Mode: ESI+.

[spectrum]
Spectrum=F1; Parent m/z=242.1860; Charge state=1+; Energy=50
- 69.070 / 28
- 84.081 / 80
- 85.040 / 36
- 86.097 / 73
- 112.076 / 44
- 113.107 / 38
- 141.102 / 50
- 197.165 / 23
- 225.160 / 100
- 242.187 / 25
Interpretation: C12H24N3O2+; most likely C12H23N3O2 as [M+H]+. No structure assigned. Estimated probability 0.74. Elutes at 13.5 min.
Possible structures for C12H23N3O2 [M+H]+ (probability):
  0.23 3-(4-aminobutyl)-6-(2-methylpropyl)piperazine-2,5-dione, CC(C)CC1NC(=O)C(CCCCN)NC1=O
  0.04 3-(4-aminobutyl)-6-[(2S)-butan-2-yl]piperazine-2,5-dione, CCC(C)C1NC(=O)C(CCCCN)NC1=O (in silico)
  0.73 not listed
Annotated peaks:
  242.187 = C12H24N3O2+ (precursor)
  225.160 = C12H21N2O2+ (NH3 lost)
  197.165 = C11H21N2O+ (CH3NO lost)
  141.102 = C7H13N2O+ (C5H11NO lost)
  113.107 = C6H13N2+ (C6H11NO2 lost)
  112.076 = C6H10NO+ (C6H14N2O lost)
  86.097 = C5H12N+ (C7H12N2O2 lost)
  85.040 = C3H5N2O+ (C9H19NO lost)
  84.081 = C5H10N+ (C7H14N2O2 lost)
  69.070 = C5H9+ (C7H15N3O2 lost)

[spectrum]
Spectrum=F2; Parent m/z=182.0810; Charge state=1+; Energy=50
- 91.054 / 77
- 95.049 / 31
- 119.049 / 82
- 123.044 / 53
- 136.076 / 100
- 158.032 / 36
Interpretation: [M+H]+, C9H11NO3, NC(Cc1ccc(O)cc1)C(=O)O, Tyrosine [level 2]. Elutes at 13.5 min.
Annotated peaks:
  136.076 = C8H10NO+ tyrosine immonium
  123.044 = C7H7O2+ (C2H5NO lost)
  119.049 = C8H7O+ (CH5NO2 lost)
  95.049 = C6H7O+ (C3H5NO2 lost)
  91.054 = C7H7+ benzyl/tropylium

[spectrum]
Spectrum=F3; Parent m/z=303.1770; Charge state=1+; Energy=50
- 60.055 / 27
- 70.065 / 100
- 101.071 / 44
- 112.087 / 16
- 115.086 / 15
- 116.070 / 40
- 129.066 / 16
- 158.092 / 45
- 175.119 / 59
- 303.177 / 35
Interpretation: Ion formula C11H23N6O4+; adduct and structure open. Estimated probability 1.00. Elutes at 13.6 min.
Annotated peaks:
  303.177 = C11H23N6O4+ (precursor)
  175.119 = C6H15N4O2+ (C5H8N2O2 lost)
  158.092 = C6H12N3O2+ (C5H11N3O2 lost)
  129.066 = C5H9N2O2+ (C6H14N4O2 lost)
  116.070 = C5H10NO2+ (C6H13N5O2 lost)
  115.086 = C5H11N2O+ (C6H12N4O3 lost)
  112.087 = C5H10N3+ (C6H13N3O4 lost)
  101.071 = C4H9N2O+
  70.065 = C4H8N+

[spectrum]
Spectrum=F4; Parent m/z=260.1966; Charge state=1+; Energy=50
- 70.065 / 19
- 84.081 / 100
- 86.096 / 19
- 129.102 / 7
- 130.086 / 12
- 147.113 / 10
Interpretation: C12H26N3O3+; most likely C12H25N3O3 as [M+H]+. No structure assigned. Estimated probability 0.98. Elutes at 13.5 min.
Annotated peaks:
  147.113 = C6H15N2O2+ (C6H11NO lost)
  130.086 = C6H12NO2+ (C6H14N2O lost)
  129.102 = C6H13N2O+ (C6H13NO2 lost)
  86.096 = C5H12N+ (C7H14N2O3 lost)
  84.081 = C5H10N+ (C7H16N2O3 lost)
  70.065 = C4H8N+ (C8H18N2O3 lost)

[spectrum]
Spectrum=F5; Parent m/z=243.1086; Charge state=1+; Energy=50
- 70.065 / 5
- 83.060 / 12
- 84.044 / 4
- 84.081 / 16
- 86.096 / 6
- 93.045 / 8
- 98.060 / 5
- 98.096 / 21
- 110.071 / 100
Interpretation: Ion formula C9H15N4O4+; adduct and structure open. Estimated probability 1.00. Elutes at 13.6 min.
Annotated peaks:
  110.071 = C5H8N3+ (C4H7NO4 lost)
  98.096 = C6H12N+ (C3H3N3O4 lost)
  98.060 = C5H8NO+ (C4H7N3O3 lost)
  93.045 = C5H5N2+ (C4H10N2O4 lost)
  86.096 = C5H12N+ (C4H3N3O4 lost)
  84.081 = C5H10N+ (C4H5N3O4 lost)
  84.044 = C4H6NO+ (C5H9N3O3 lost)
  83.060 = C4H7N2+ (C5H8N2O4 lost)
  70.065 = C4H8N+ (C5H7N3O4 lost)

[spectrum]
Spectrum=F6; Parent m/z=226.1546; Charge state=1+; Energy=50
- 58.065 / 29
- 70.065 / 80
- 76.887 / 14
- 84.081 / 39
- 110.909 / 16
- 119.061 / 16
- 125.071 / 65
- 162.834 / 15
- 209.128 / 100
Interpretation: C11H20N3O2+; most likely C11H19N3O2 as [M+H]+. No structure assigned. Estimated probability 0.79. Elutes at 13.6 min.
Possible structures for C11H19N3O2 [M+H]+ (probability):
  0.30 NCCCCC1NC(=O)C2CCCN2C1=O
  0.70 not listed
Annotated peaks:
  209.128 = C11H17N2O2+ (NH3 lost)
  125.071 = C6H9N2O+ (C5H11NO lost)
  84.081 = C5H10N+ (C6H10N2O2 lost)
  70.065 = C4H8N+ (C7H12N2O2 lost)
  58.065 = C3H8N+ (C8H12N2O2 lost)

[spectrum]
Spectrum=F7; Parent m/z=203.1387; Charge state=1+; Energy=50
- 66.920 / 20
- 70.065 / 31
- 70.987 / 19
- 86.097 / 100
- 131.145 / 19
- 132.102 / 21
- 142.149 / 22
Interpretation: Ion formula C9H19N2O3+; adduct and structure open. Likely class: Carboxylic acids and derivatives. Estimated probability 0.96. Elutes at 13.6 min.
Possible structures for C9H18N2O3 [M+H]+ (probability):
  0.27 Ala-Ile, CCC(C)C(NC(=O)C(C)N)C(=O)O
  0.04 Ala-Leu, CC(C)CC(NC(=O)C(C)N)C(=O)O
  0.03 H-ile-ala-oh, CCC(C)C(N)C(=O)NC(C)C(=O)O
  0.66 not listed
Annotated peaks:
  132.102 = C6H14NO2+ (C3H5NO lost)
  86.097 = C5H12N+ (C4H7NO3 lost)
  70.065 = C4H8N+ (C5H11NO3 lost)

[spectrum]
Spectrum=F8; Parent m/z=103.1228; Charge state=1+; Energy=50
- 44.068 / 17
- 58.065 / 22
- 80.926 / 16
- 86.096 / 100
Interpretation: C5H15N2+; most likely C5H14N2 as [M+H]+. No structure assigned. Likely class: Organonitrogen compounds. Estimated probability 0.98. Elutes at 13.5 min.
Possible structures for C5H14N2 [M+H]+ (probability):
  0.37 Cadaverine, NCCCCCN
  0.07 Dimethylaminopropylamine, CN(C)CCCN
  0.56 not listed
Annotated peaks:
  86.096 = C5H12N+ (NH3 lost)
  58.065 = C3H8N+ (C2H7N lost)

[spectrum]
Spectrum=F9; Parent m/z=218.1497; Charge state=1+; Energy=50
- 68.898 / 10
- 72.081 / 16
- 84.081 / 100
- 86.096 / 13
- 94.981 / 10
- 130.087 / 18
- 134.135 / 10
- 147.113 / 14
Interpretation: Ion formula C9H20N3O3+; adduct and structure open. Estimated probability 0.99. Elutes at 13.5 min.
Annotated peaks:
  147.113 = C6H15N2O2+ (C3H5NO lost)
  130.087 = C6H12NO2+ (C3H8N2O lost)
  86.096 = C5H12N+ (C4H8N2O3 lost)
  84.081 = C5H10N+ (C4H10N2O3 lost)
  72.081 = C4H10N+ (C5H10N2O3 lost)

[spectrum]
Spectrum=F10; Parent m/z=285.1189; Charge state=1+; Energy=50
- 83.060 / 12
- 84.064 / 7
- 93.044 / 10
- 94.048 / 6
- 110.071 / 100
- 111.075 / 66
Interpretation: C11H17N4O5+; most likely C11H16N4O5 as [M+H]+. No structure assigned. Estimated probability 0.99. Elutes at 13.5 min.
Possible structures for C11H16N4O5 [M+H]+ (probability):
  0.09 Histidylglutamic acid, NC(Cc1c[nH]cn1)C(=O)NC(CCC(=O)O)C(=O)O
  0.05 gamma-Glu-His, NC(CCC(=O)NC(Cc1cnc[nH]1)C(=O)O)C(=O)O
  0.86 not listed
Annotated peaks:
  110.071 = C5H8N3+ (C6H9NO5 lost)
  93.044 = C5H5N2+ (C6H12N2O5 lost)
  83.060 = C4H7N2+

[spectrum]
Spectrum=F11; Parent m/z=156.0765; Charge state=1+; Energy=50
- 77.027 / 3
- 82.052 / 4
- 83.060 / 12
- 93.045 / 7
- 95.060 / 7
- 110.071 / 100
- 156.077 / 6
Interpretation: [M+H]+, C6H9N3O2, NC(Cc1cnc[nH]1)C(=O)O, histidine [level 2]. Elutes at 13.5 min.
Annotated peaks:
  156.077 = C6H10N3O2+ (precursor)
  110.071 = C5H8N3+ histidine immonium
  95.060 = C5H7N2+ (CH3NO2 lost)
  93.045 = C5H5N2+ (CH5NO2 lost)
  83.060 = C4H7N2+ (C2H3NO2 lost)

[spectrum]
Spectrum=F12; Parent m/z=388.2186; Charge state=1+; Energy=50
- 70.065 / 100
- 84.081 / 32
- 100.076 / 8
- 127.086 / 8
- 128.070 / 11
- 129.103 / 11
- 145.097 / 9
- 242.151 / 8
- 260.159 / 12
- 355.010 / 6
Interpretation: C16H30N5O6+; most likely C16H29N5O6 as [M+H]+. No structure assigned. Estimated probability 0.97. Elutes at 13.5 min.
Annotated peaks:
  145.097 = C6H13N2O2+
  129.103 = C6H13N2O+
  128.070 = C6H10NO2+
  127.086 = C6H11N2O+
  100.076 = C5H10NO+
  84.081 = C5H10N+
  70.065 = C4H8N+

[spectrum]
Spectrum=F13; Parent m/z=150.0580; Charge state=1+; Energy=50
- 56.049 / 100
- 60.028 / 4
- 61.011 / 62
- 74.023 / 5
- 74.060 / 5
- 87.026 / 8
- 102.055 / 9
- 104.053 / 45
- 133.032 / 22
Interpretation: Level 2: Methionine | C5H11NO2S | [M+H]+ | CSCCC(N)C(=O)O. Elutes at 13.6 min.
Annotated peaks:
  133.032 = C5H9O2S+ (NH3 lost)
  104.053 = C4H10NS+ (CH2O2 lost)
  102.055 = C4H8NO2+ (CH4S lost)
  87.026 = C4H7S+ (CH5NO2 lost)
  74.060 = C3H8NO+ (C2H4OS lost)
  74.023 = C2H4NO2+ (C3H8S lost)
  61.011 = C2H5S+ (C3H7NO2 lost)
  56.049 = C3H6N+ (C2H6O2S lost)

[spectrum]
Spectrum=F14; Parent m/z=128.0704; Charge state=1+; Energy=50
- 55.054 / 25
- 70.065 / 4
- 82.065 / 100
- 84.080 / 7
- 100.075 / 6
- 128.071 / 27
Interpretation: Ion formula C6H10NO2+; adduct and structure open. Estimated probability 1.00. Elutes at 13.5 min.
Possible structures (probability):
  0.31 O=C(O)C1=NCCCC1 as [M+H]+
  0.07 Isoguvacine, O=C(O)C1=CCNCC1 as [M+H]+
  0.04 O=C(O)C1CCC(O)CN1 as [M+H-H2O]+
  0.04 4-Methylene-proline, C=C1CNC(C(=O)O)C1 as [M+H]+
  0.54 not listed
Annotated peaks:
  128.071 = C6H10NO2+ (precursor)
  100.075 = C5H10NO+ (CO lost)
  84.080 = C5H10N+ (CO2 lost)
  82.065 = C5H8N+ (CH2O2 lost)
  55.054 = C4H7+ (C2H3NO2 lost)

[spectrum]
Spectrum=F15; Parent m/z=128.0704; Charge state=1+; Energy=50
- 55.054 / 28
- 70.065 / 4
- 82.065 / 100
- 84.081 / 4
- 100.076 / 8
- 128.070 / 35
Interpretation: Ion formula C6H10NO2+; adduct and structure open. Estimated probability 1.00. Elutes at 13.6 min.
Possible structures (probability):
  0.31 O=C(O)C1=NCCCC1 as [M+H]+
  0.07 Isoguvacine, O=C(O)C1=CCNCC1 as [M+H]+
  0.04 O=C(O)C1CCC(O)CN1 as [M+H-H2O]+
  0.04 4-Methylene-proline, C=C1CNC(C(=O)O)C1 as [M+H]+
  0.54 not listed
Annotated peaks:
  128.070 = C6H10NO2+ (precursor)
  100.076 = C5H10NO+ (CO lost)
  84.081 = C5H10N+ (CO2 lost)
  82.065 = C5H8N+ (CH2O2 lost)
  70.065 = C4H8N+ (C2H2O2 lost)
  55.054 = C4H7+ (C2H3NO2 lost)

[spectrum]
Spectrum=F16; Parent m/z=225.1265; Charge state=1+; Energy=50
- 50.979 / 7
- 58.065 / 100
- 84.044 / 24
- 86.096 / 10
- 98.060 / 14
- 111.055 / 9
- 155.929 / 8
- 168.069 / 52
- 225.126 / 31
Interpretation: Ion formula C8H21N2O3S+; adduct and structure open. Estimated probability 1.00. Elutes at 13.6 min.
Possible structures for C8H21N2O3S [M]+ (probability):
  0.30 3-aminopropyl-dimethyl-(3-sulfopropyl)azanium, C[N+](C)(CCCN)CCCS(=O)(=O)O
  0.70 not listed
Annotated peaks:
  225.126 = C8H21N2O3S+ (precursor)
  168.069 = C5H14NO3S+ (C3H7N lost)
  111.055 = C5H7N2O+ (C3H14O2S lost)
  98.060 = C5H8NO+ (C3H13NO2S lost)
  86.096 = C5H12N+ (C3H9NO3S lost)
  84.044 = C4H6NO+ (C4H15NO2S lost)
  58.065 = C3H8N+ (C5H13NO3S lost)

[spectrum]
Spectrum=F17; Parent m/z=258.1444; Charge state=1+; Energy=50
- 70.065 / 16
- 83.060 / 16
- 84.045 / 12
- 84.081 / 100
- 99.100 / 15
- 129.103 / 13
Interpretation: Ion formula C11H20N3O4+; adduct and structure open. Estimated probability 0.99. Elutes at 13.6 min.
Possible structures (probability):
  0.07 PyroGlu-Lys, NCCCCC(NC(=O)C1CCC(=O)N1)C(=O)O as [M+H]+
  0.04 gamma-Glutamyllysine, NCCCCC(NC(=O)CCC(N)C(=O)O)C(=O)O as [M+H-H2O]+
  0.89 not listed
Annotated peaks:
  129.103 = C6H13N2O+ (C5H7NO3 lost)
  84.081 = C5H10N+ (C6H10N2O4 lost)
  84.045 = C4H6NO+ (C7H14N2O3 lost)
  83.060 = C4H7N2+ (C7H13NO4 lost)
  70.065 = C4H8N+ (C7H12N2O4 lost)

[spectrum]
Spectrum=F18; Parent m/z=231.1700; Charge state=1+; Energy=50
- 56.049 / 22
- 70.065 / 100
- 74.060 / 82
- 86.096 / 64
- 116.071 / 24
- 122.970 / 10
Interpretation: C11H23N2O3+; most likely C11H22N2O3 as [M+H]+. No structure assigned. Estimated probability 0.84. Elutes at 13.6 min.
Annotated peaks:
  116.071 = C5H10NO2+ (C6H13NO lost)
  86.096 = C5H12N+ (C6H11NO3 lost)
  74.060 = C3H8NO+ (C8H15NO2 lost)
  70.065 = C4H8N+ (C7H15NO3 lost)
  56.049 = C3H6N+ (C8H17NO3 lost)

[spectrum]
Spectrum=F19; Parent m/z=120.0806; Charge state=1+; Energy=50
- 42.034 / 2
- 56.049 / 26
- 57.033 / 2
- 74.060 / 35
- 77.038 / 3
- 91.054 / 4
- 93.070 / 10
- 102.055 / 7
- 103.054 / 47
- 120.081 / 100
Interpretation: Ion formula C8H10N+; adduct and structure open. Possibly formed in the source. Estimated probability 1.00. Elutes at 13.5 min.
Annotated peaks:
  120.081 = C8H10N+ (precursor)
  103.054 = C8H7+ (NH3 lost)
  93.070 = C7H9+ (HCN lost)
  91.054 = C7H7+ (CH3N lost)
  77.038 = C6H5+ (C2H5N lost)
  56.049 = C3H6N+ (C5H4 lost)

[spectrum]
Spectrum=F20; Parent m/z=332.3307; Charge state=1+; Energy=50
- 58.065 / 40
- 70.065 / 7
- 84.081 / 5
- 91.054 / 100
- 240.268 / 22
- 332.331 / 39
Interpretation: Ion formula C23H42N+; adduct and structure open. Estimated probability 1.00. Elutes at 13.5 min.
Annotated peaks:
  332.331 = C23H42N+ (precursor)
  240.268 = C16H34N+ (C7H8 lost)
  91.054 = C7H7+
  84.081 = C5H10N+
  70.065 = C4H8N+
  58.065 = C3H8N+

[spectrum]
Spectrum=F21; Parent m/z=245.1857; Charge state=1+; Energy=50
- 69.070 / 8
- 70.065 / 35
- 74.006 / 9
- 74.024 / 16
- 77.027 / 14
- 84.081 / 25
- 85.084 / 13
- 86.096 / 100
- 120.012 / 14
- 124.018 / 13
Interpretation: C12H25N2O3+; most likely C12H24N2O3 as [M+H]+. No structure assigned. Estimated probability 0.91. Elutes at 13.5 min.
Annotated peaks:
  86.096 = C5H12N+ (C7H13NO3 lost)
  84.081 = C5H10N+ (C7H15NO3 lost)
  74.024 = C2H4NO2+ (C10H21NO lost)
  70.065 = C4H8N+ (C8H17NO3 lost)
  69.070 = C5H9+ (C7H16N2O3 lost)

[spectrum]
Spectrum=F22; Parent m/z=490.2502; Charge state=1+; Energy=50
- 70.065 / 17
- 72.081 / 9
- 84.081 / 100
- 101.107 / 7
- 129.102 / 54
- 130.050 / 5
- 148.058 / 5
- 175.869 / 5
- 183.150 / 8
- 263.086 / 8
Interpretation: C20H36N5O9+; most likely C20H35N5O9 as [M+H]+. No structure assigned. Estimated probability 0.99. Elutes at 13.5 min.
Annotated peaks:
  263.086 = C9H15N2O7+
  183.150 = C10H19N2O+
  130.050 = C5H8NO3+
  129.102 = C6H13N2O+
  101.107 = C5H13N2+
  84.081 = C5H10N+
  72.081 = C4H10N+
  70.065 = C4H8N+

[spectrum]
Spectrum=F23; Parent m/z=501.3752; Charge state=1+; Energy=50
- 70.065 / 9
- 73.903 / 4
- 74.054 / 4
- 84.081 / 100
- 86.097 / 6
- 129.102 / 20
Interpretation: Ion formula C24H49N6O5+; adduct and structure open. Estimated probability 0.99. Elutes at 13.5 min.
Annotated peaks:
  129.102 = C6H13N2O+
  86.097 = C5H12N+
  84.081 = C5H10N+
  70.065 = C4H8N+

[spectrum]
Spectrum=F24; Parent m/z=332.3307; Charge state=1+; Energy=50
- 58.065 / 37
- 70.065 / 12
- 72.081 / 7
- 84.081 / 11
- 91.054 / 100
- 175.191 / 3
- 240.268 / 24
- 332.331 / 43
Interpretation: Ion formula C23H42N+; adduct and structure open. Estimated probability 1.00. Elutes at 13.5 min.
Annotated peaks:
  332.331 = C23H42N+ (precursor)
  240.268 = C16H34N+ (C7H8 lost)
  91.054 = C7H7+
  84.081 = C5H10N+
  72.081 = C4H10N+
  70.065 = C4H8N+
  58.065 = C3H8N+

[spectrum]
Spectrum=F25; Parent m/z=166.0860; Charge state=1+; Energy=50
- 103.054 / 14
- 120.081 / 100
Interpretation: Phenylalanine, C9H11NO2, [M+H]+, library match (level 2). SMILES NC(Cc1ccccc1)C(=O)O. Elutes at 13.5 min.
Annotated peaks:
  120.081 = C8H10N+ (CH2O2 lost)
  103.054 = C8H7+ (CH5NO2 lost)

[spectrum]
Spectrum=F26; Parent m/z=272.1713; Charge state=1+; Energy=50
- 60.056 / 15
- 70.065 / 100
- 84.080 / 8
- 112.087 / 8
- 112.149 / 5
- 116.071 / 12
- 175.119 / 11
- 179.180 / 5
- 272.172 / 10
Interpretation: C11H22N5O3+; most likely C11H21N5O3 as [M+H]+. No structure assigned. Estimated probability 0.98. Elutes at 13.5 min.
Possible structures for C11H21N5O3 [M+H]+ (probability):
  0.40 NC(N)=NCCCC(N)C(=O)N1CCCC1C(=O)O
  0.07 Prolylarginine, N=C(N)NCCCC(NC(=O)C1CCCN1)C(=O)O
  0.53 not listed
Annotated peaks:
  272.172 = C11H22N5O3+ (precursor)
  175.119 = C6H15N4O2+ (C5H7NO lost)
  116.071 = C5H10NO2+ (C6H12N4O lost)
  112.087 = C5H10N3+ (C6H12N2O3 lost)
  84.080 = C5H10N+ (C6H12N4O3 lost)
  70.065 = C4H8N+

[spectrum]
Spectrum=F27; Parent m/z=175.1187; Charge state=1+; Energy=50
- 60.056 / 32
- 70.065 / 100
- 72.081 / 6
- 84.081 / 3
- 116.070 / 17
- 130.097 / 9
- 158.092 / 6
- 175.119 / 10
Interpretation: [M+H]+ of Arginine (C6H14N4O2); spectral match. N=C(N)NCCCC(N)C(=O)O. Elutes at 13.5 min.
Annotated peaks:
  175.119 = C6H15N4O2+ (precursor)
  158.092 = C6H12N3O2+ (NH3 lost)
  130.097 = C5H12N3O+ (CH3NO lost)
  116.070 = C5H10NO2+ (CH5N3 lost)
  72.081 = C4H10N+ (C2H5N3O2 lost)
  70.065 = C4H8N+ (C2H7N3O2 lost)

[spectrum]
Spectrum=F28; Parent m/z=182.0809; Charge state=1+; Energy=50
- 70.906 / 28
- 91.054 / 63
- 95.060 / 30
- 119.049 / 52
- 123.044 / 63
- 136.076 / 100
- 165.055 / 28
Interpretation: [M+H]+, C9H11NO3, NC(Cc1ccc(O)cc1)C(=O)O, Tyrosine [level 2]. Elutes at 13.6 min.
Annotated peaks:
  165.055 = C9H9O3+ (NH3 lost)
  136.076 = C8H10NO+ (CH2O2 lost)
  123.044 = C7H7O2+ (C2H5NO lost)
  119.049 = C8H7O+ (CH5NO2 lost)
  91.054 = C7H7+ (C2H5NO3 lost)

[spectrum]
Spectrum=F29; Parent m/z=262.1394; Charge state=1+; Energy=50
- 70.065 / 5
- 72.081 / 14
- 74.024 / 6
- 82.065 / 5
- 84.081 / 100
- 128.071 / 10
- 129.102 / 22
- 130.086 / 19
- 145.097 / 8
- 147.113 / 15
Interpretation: C10H20N3O5+; most likely C10H19N3O5 as [M+H]+. No structure assigned. Estimated probability 0.94. Elutes at 13.5 min.
Annotated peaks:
  147.113 = C6H15N2O2+ (C4H5NO3 lost)
  145.097 = C6H13N2O2+ (C4H7NO3 lost)
  130.086 = C6H12NO2+ (C4H8N2O3 lost)
  129.102 = C6H13N2O+ (C4H7NO4 lost)
  128.071 = C6H10NO2+ (C4H10N2O3 lost)
  84.081 = C5H10N+ (C5H10N2O5 lost)
  82.065 = C5H8N+ (C5H12N2O5 lost)
  74.024 = C2H4NO2+ (C8H16N2O3 lost)
  72.081 = C4H10N+ (C6H10N2O5 lost)
  70.065 = C4H8N+ (C6H12N2O5 lost)

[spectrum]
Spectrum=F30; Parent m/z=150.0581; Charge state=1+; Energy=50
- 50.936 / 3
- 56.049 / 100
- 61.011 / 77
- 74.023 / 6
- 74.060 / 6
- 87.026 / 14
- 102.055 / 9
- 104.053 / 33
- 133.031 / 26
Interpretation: [M+H]+, C5H11NO2S, O=C(O)C(N)CCSC, Methionine [level 2]. Elutes at 13.5 min.
Annotated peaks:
  133.031 = C5H9O2S+ (NH3 lost)
  104.053 = C4H10NS+ (CH2O2 lost)
  102.055 = C4H8NO2+ (CH4S lost)
  87.026 = C4H7S+ (CH5NO2 lost)
  74.060 = C3H8NO+ (C2H4OS lost)
  74.023 = C2H4NO2+ (C3H8S lost)
  61.011 = C2H5S+ (C3H7NO2 lost)
  56.049 = C3H6N+ (C2H6O2S lost)

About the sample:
Species: Escherichia coli
Instrument: Thermo Orbitrap Exploris 240
Strain: clinical isolate
Material: culture supernatant
Dose: 4x MIC
Time: 0 h
Data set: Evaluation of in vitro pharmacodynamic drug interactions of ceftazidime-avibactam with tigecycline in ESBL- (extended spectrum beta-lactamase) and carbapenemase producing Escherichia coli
